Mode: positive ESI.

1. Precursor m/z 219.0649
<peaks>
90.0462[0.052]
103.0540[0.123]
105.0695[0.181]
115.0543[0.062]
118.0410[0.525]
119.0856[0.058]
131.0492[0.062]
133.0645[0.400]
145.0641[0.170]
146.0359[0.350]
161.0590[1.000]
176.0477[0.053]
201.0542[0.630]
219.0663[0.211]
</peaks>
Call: Ion formula C12H11O4+; adduct and structure open. Eluted at 5.7 min.

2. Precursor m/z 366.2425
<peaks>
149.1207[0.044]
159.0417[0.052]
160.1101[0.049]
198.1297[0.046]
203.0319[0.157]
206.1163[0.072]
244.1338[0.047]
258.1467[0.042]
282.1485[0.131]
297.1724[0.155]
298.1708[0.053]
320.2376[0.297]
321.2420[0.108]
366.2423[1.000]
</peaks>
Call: C24H32NO2+; most likely C24H31NO2 as [M+H]+. No structure assigned. Eluted at 5.7 min.

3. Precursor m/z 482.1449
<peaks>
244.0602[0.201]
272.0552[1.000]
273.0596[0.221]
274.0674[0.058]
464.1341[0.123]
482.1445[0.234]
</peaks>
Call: C25H24NO9+; most likely C25H23NO9 as [M+H]+. No structure assigned. Eluted at 5.7 min.

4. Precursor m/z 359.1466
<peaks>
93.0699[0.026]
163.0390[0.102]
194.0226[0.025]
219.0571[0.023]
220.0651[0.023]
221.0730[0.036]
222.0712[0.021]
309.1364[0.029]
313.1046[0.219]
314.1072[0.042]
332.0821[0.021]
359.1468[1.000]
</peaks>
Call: C18H24NaO6+; most likely C18H24O6 as [M+Na]+. No structure assigned. Class: Coumarins and derivatives. This ion alone may not settle the call. Eluted at 5.7 min.

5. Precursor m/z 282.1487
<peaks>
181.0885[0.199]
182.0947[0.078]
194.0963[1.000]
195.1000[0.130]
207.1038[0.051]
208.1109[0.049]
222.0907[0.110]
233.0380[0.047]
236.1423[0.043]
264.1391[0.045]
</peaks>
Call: Ion formula C18H20NO2+; adduct and structure open. Class: Indoles and derivatives. Eluted at 5.7 min.

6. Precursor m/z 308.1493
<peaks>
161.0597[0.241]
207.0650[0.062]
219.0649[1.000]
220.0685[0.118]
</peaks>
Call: Ion formula C16H22NO5+; adduct and structure open. Class: Coumarins and derivatives. Eluted at 5.7 min.

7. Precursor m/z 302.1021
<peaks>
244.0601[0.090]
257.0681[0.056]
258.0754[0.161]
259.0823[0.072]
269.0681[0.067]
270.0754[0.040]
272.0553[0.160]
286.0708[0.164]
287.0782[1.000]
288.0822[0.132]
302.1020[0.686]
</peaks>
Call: C16H16NO5+; most likely C16H15NO5 as [M+H]+. No structure assigned. Class: Quinolines and derivatives. Eluted at 5.8 min.
Structure candidates for C16H15NO5 [M+H]+, most likely first: 32% Citpressine I, COc1cc(O)c2c(=O)c3ccc(O)c(OC)c3n(C)c2c1; 9% grandisine I, COc1cc(O)c2c(=O)c3ccc(OC)c(O)c3n(C)c2c1; 59% other

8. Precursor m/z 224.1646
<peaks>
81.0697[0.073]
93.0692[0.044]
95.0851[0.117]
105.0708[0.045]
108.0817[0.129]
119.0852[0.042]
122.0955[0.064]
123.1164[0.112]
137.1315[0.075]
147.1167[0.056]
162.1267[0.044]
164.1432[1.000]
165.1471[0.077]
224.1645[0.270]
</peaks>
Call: C13H22NO2+; most likely C13H21NO2 as [M+H]+. No structure assigned. Eluted at 5.8 min.

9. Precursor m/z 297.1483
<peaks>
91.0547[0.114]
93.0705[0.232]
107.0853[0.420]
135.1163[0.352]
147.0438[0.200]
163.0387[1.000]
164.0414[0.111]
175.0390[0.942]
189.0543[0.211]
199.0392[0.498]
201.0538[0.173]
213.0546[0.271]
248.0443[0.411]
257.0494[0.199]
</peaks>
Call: Ion formula C19H21O3+; adduct and structure open. Class: Prenol lipids. Eluted at 5.9 min.

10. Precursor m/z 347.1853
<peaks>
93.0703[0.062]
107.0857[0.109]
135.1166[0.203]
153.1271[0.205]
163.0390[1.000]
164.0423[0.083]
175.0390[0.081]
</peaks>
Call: C20H27O5+; most likely C20H26O5 as [M+H]+. No structure assigned. Eluted at 6.0 min.
Structure candidates for C20H26O5 [M+H]+, most likely first: 46% COC(C)(C)C(O)CCC(C)=CCOc1ccc2ccc(=O)oc2c1; 54% other

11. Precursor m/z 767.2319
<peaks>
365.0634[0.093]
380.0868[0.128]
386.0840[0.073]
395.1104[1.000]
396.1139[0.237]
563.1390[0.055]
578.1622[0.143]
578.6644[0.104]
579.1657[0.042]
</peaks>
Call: Ion formula C40H40NaO14+; adduct and structure open. Class: Flavonoids. Eluted at 6.0 min.

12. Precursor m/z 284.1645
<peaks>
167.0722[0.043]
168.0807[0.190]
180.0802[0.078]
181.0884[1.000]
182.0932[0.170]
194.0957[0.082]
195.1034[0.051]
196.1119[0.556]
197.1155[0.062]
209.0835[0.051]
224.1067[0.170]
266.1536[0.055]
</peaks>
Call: C18H22NO2+; most likely C18H21NO2 as [M+H]+. No structure assigned. Eluted at 6.1 min.

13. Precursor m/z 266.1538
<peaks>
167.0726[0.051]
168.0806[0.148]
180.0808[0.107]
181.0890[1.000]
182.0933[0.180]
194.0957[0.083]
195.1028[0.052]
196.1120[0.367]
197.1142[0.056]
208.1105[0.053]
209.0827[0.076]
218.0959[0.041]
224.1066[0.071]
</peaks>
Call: Ion formula C18H20NO+; adduct and structure open. Eluted at 6.1 min.

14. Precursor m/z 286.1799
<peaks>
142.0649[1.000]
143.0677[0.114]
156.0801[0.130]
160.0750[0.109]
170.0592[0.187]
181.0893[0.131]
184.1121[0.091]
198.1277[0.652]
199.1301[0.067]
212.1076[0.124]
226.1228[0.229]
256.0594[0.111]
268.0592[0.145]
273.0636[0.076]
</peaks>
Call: C18H24NO2+; most likely C18H23NO2 as [M+H]+. No structure assigned. Eluted at 6.2 min.

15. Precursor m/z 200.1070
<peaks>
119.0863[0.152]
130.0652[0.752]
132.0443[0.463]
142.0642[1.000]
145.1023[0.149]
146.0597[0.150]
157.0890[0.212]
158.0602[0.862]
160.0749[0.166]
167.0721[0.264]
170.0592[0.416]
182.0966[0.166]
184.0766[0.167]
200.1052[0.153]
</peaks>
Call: Ion formula C13H14NO+; adduct and structure open. Eluted at 6.2 min.
Structure candidates for C13H13NO [M+H]+, most likely first: 14% 3-(3'-Methyl-2'-butenylidene)-2-indolinone, CC(C)=CC=C1C(=O)Nc2ccccc21; 8% 7,7-dimethyl-1H-pyrano[2,3-g]indole, CC1(C)C=Cc2c(ccc3cc[nH]c23)O1; 8% 2-(3-methylbut-2-enylidene)-1H-indol-3-one, CC(C)=CC=C1Nc2ccccc2C1=O; 70% other

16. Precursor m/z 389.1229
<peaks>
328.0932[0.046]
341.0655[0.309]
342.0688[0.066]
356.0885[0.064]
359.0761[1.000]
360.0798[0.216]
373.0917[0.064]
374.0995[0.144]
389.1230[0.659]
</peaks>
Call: Level 2: 5-Demethylnobiletin | C20H20O8 | [M+H]+ | COc1ccc(-c2cc(=O)c3c(O)c(OC)c(OC)c(OC)c3o2)cc1OC. Eluted at 6.3 min.

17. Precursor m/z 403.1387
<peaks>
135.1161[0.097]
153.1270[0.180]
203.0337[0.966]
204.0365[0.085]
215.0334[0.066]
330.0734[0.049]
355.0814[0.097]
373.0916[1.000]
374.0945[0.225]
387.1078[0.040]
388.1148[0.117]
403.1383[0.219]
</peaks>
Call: C21H23O8+; most likely C21H22O8 as [M+H]+. No structure assigned. Eluted at 6.3 min.
Structure candidates for C21H22O8 [M+H]+, most likely first: 15% Nobiletin, COc1ccc(-c2cc(=O)c3c(OC)c(OC)c(OC)c(OC)c3o2)cc1OC; 13% COc1ccc(OC)c(-c2cc(=O)c3c(OC)c(OC)c(OC)c(OC)c3o2)c1; 4% 2-(2,6-dimethoxyphenyl)-5,6,7,8-tetramethoxychromen-4-one, COc1cccc(OC)c1-c1cc(=O)c2c(OC)c(OC)c(OC)c(OC)c2o1; 3% 3-Methoxytangeretin, COc1ccc(-c2oc3c(OC)c(OC)c(OC)c(OC)c3c(=O)c2OC)cc1; 65% other

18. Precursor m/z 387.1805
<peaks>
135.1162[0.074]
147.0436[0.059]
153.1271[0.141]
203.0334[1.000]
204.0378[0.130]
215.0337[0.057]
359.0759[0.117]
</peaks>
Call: C22H27O6+; most likely C22H26O6 as [M+H]+. No structure assigned. Eluted at 6.3 min.
Structure candidates for C22H26O6 [M+H]+, most likely first: 18% COC(C)(C)C(O)CCC(C)=CCOc1c2ccoc2cc2oc(=O)ccc12; 82% other

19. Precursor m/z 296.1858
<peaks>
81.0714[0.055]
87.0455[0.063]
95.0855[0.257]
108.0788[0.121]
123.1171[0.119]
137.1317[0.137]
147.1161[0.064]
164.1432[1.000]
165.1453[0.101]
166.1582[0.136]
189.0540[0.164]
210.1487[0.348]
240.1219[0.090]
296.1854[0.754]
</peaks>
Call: Ion formula C16H26NO4+; adduct and structure open. Eluted at 6.3 min.

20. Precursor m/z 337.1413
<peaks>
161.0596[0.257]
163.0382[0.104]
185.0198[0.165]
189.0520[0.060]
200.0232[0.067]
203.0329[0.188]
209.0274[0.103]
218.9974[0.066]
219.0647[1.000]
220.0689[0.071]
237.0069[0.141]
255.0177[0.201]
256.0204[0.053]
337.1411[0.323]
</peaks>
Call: Ion formula C19H22NaO4+; adduct and structure open. This ion alone may not settle the call. Eluted at 6.4 min.

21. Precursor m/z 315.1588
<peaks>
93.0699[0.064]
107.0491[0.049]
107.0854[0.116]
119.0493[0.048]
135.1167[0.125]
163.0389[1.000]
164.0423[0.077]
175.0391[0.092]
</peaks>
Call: C19H23O4+; most likely C19H22O4 as [M+H]+. No structure assigned. Eluted at 6.4 min.
Structure candidates, most likely first: 12% CC(=CCOc1ccc2ccc(=O)oc2c1)CCC1OC1(C)C as [M+H]+; 12% Marmin, CC(=CCOc1ccc2ccc(=O)oc2c1)CCC(O)C(C)(C)O as [M+H-H2O]+; 6% C=C(C)C(O)CCC(C)=CCOc1ccc2ccc(=O)oc2c1 as [M+H]+; 3% 7-(8-hydroxy-3,7-dimethylocta-2,6-dienoxy)chromen-2-one, CC(=CCCC(C)=CCOc1ccc2ccc(=O)oc2c1)CO as [M+H]+; 67% other

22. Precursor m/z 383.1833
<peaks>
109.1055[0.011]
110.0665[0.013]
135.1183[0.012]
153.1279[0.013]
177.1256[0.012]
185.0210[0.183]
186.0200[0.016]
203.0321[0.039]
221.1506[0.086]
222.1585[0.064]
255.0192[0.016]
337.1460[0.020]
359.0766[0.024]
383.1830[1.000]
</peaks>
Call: C21H28NaO5+; most likely C21H28O5 as [M+Na]+. No structure assigned. Eluted at 6.4 min.
Structure candidates for C21H28O5 [M+Na]+, most likely first: 45% 7'-O-Ethylmarmi, CCOC(C)(C)C(O)CCC(C)=CCOc1ccc2ccc(=O)oc2c1; 3% CCOC(CCC(C)=CCOc1ccc2ccc(=O)oc2c1)C(C)(C)O (in silico); 52% other

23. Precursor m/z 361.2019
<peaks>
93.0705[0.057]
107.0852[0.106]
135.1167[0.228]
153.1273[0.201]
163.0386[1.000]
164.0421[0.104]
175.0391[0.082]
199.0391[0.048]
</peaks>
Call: C21H29O5+; most likely C21H28O5 as [M+H]+. No structure assigned. Class: Coumarins and derivatives. Eluted at 6.4 min.
Structure candidates for C21H28O5 [M+H]+, most likely first: 50% 7'-O-Ethylmarmi, CCOC(C)(C)C(O)CCC(C)=CCOc1ccc2ccc(=O)oc2c1; 3% CCOC(CCC(C)=CCOc1ccc2ccc(=O)oc2c1)C(C)(C)O (in silico); 47% other

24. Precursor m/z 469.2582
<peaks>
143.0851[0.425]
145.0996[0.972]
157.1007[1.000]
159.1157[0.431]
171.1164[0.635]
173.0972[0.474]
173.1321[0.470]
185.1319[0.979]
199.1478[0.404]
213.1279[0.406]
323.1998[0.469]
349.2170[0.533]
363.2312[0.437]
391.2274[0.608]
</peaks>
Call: Ion formula C28H37O6+; adduct and structure open. Eluted at 6.6 min.

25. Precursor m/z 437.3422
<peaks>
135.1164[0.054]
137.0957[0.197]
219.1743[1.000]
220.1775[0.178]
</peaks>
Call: Ion formula C30H45O2+; adduct and structure open. Class: Prenol lipids. Eluted at 6.7 min.

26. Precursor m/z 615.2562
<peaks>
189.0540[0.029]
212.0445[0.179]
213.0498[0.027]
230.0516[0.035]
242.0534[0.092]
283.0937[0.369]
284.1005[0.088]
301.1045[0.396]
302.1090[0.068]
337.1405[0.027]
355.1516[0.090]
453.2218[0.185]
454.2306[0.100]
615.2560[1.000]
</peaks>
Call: C34H40NaO9+; most likely C34H40O9 as [M+Na]+. No structure assigned. Eluted at 7.0 min.

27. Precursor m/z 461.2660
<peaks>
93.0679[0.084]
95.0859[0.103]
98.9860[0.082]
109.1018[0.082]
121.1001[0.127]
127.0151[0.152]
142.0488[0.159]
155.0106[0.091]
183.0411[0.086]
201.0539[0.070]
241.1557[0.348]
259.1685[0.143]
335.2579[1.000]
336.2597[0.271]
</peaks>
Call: C23H42O7P+; most likely C23H41O7P as [M+H]+. No structure assigned. Class: Glycerophospholipids. Eluted at 7.1 min.
Structure candidates for C23H41O7P [M+H]+, most likely first: 44% CCC=CCC=CCC=CCCCCCCCC(=O)OCC(O)COP(=O)(O)OCC; 4% CCC=CCC=CCC=CCCCCCCCC(=O)OC(CO)COP(=O)(O)OCC (in silico); 52% other

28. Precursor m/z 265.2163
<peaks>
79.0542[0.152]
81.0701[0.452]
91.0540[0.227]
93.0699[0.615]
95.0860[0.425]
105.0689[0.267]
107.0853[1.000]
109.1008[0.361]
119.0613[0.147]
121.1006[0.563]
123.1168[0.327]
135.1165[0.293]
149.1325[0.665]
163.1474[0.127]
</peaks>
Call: Ion formula C17H29O2+; adduct and structure open. Eluted at 7.1 min.

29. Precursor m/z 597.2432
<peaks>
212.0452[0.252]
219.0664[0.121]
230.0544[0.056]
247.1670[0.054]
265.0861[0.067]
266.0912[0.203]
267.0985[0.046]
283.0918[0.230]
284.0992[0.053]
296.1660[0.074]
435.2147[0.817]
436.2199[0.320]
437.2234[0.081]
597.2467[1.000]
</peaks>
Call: C34H38NaO8+; most likely C34H38O8 as [M+Na]+. No structure assigned. Class: Coumarins and derivatives. Eluted at 7.5 min.

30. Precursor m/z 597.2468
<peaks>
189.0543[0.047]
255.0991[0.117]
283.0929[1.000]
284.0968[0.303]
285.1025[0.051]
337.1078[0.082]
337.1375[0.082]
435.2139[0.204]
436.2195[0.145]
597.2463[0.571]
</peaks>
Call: C34H38NaO8+; most likely C34H38O8 as [M+Na]+. No structure assigned. Class: Coumarins and derivatives. Eluted at 8.1 min.

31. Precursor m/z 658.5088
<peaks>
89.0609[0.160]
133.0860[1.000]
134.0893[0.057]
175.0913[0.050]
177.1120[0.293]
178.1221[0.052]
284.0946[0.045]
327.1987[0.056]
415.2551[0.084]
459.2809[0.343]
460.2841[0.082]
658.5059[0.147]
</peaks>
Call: C33H72NO11+; most likely C33H68O11 as [M+NH4]+. No structure assigned. Class: Organooxygen compounds. Eluted at 8.1 min.
Structure candidates for C33H68O11 [M+NH4]+, most likely first: 13% CCCCCCCCCCCC(C)OCCOCCOCCOCCOCCOCCOCCOCCOCCOCCO; 11% C13-Alcohol-10-ethoxylate, CCCCCCCCCCCCCOCCOCCOCCOCCOCCOCCOCCOCCOCCOCCO; 76% other

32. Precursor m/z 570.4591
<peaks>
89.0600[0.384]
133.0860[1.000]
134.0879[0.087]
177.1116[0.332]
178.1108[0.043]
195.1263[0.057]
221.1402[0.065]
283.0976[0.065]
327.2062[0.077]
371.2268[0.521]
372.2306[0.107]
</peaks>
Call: C29H64NO9+; most likely C29H60O9 as [M+NH4]+. No structure assigned. Class: Organooxygen compounds. Eluted at 8.1 min.
Structure candidates for C29H60O9 [M+NH4]+, most likely first: 26% CCCCCCCCCCCC(C)OCCOCCOCCOCCOCCOCCOCCOCCO; 14% CCCCCCCCCCCCCOCCOCCOCCOCCOCCOCCOCCOCCO; 4% CCCCCCCCCCC(CC)OCCOCCOCCOCCOCCOCCOCCOCCO (in silico); 3% CCCCCCC(CCCCCC)OCCOCCOCCOCCOCCOCCOCCOCCO (in silico); 53% other

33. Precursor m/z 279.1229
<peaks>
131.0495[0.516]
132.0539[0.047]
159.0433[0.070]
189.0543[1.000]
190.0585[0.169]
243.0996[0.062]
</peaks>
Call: Ion formula probably C15H19O5+. This ion alone may not settle the call. Eluted at 8.3 min.

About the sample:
Source given for the study: food metagenome
Mass spectrometer: maXis
Preparation in this study: Standard ethanol extraction; C18 reversed-phase UHPLC; Bruker maXis Impact QTOF, positive polarity data-dependent LC-MS/MS.
Method: dilution 1x
Extract: ethanol
Data set: GFOP - Food - Plate16 fruit/veg
Accession: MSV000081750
